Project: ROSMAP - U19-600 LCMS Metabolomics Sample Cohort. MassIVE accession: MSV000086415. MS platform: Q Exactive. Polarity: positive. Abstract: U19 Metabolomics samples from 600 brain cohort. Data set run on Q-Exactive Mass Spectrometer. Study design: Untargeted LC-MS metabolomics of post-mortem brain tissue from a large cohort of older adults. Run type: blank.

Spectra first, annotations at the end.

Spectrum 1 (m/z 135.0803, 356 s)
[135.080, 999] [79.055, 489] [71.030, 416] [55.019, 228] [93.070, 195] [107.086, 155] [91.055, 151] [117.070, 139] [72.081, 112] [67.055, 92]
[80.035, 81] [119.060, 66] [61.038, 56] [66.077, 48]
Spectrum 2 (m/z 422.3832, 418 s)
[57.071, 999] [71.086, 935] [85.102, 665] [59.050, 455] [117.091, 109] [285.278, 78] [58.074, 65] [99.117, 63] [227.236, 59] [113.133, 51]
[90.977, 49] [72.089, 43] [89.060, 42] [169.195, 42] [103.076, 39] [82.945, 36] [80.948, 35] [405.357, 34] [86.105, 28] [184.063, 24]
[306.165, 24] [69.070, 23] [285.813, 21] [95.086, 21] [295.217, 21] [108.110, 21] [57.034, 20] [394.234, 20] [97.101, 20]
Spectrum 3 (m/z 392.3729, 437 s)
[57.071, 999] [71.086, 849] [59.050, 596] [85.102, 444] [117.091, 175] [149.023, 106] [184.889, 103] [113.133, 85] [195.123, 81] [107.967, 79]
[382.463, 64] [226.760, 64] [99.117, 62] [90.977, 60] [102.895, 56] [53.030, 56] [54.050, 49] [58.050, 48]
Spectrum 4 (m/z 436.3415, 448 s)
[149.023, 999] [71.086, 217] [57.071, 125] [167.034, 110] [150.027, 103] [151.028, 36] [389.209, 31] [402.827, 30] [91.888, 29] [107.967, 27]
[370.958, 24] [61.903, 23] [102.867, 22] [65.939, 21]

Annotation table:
1 (135.0803): The ion is C9H11O+.
Peak assignments: m/z 135.080 precursor; m/z 117.070 C9H9+ (loss of H2O); m/z 107.086 C8H11+ (loss of CO); m/z 93.070 C7H9+ (loss of C2H2O); m/z 91.055 C7H7+ (loss of C2H4O); m/z 79.055 C6H7+ (loss of C3H4O); m/z 67.055 C5H7+ (loss of C4H4O); m/z 55.019 C3H3O+ (loss of C6H8)
2 (422.3832): Ion C23H52NO5+, likely [M+NH4]+ of C23H48O5; structure open. Class: Organooxygen compounds.
Structure candidates for C23H48O5 [M+NH4]+, most likely first: CCCCCCCCCCCCOCC(C)OCC(C)OCC(C)OCCO (in silico) (14%); CCCCCCCCCCCCOCC(C)OCC(C)OCCOCC(C)O (in silico) (3%); other (83%)
Peak assignments: m/z 227.236 C15H31O+ (loss of C8H21NO4); m/z 169.195 C12H25+; m/z 117.091 C6H13O2+; m/z 113.133 C8H17+; m/z 99.117 C7H15+; m/z 85.102 C6H13+; m/z 71.086 C5H11+; m/z 59.050 C3H7O+; m/z 57.071 C4H9+
3 (392.3729): Ion C22H50NO4+, likely [M+NH4]+ of C22H46O4; structure open. Class: Organooxygen compounds.
Structure candidates for C22H46O4 [M+NH4]+, most likely first: CCCCCCCCCCCCCOCC(C)OCC(C)OCC(C)O (in silico) (10%); other (90%)
Peak assignments: m/z 117.091 C6H13O2+; m/z 113.133 C8H17+; m/z 99.117 C7H15+; m/z 85.102 C6H13+; m/z 71.086 C5H11+; m/z 59.050 C3H7O+; m/z 57.071 C4H9+
4 (436.3415): Ion C26H46NO4+, likely [M+NH4]+ of C26H42O4; structure open. Class: Benzene and substituted derivatives.
Structure candidates for C26H42O4 [M+NH4]+, most likely first: Dinonyl phthalate, CCCCCCCCCOC(=O)c1ccccc1C(=O)OCCCCCCCCC (11%); Octyl decyl phthalate, CCCCCCCCCCOC(=O)c1ccccc1C(=O)OCCCCCCCC (5%); 1-O-heptyl 2-O-undecyl benzene-1,2-dicarboxylate, CCCCCCCCCCCOC(=O)c1ccccc1C(=O)OCCCCCCC (4%); bis(2-ethylheptyl) benzene-1,2-dicarboxylate, CCCCCC(CC)COC(=O)c1ccccc1C(=O)OCC(CC)CCCCC (3%); other (77%)
Peak assignments: m/z 167.034 C8H7O4+; m/z 149.023 C8H5O3+; m/z 71.086 C5H11+; m/z 57.071 C4H9+
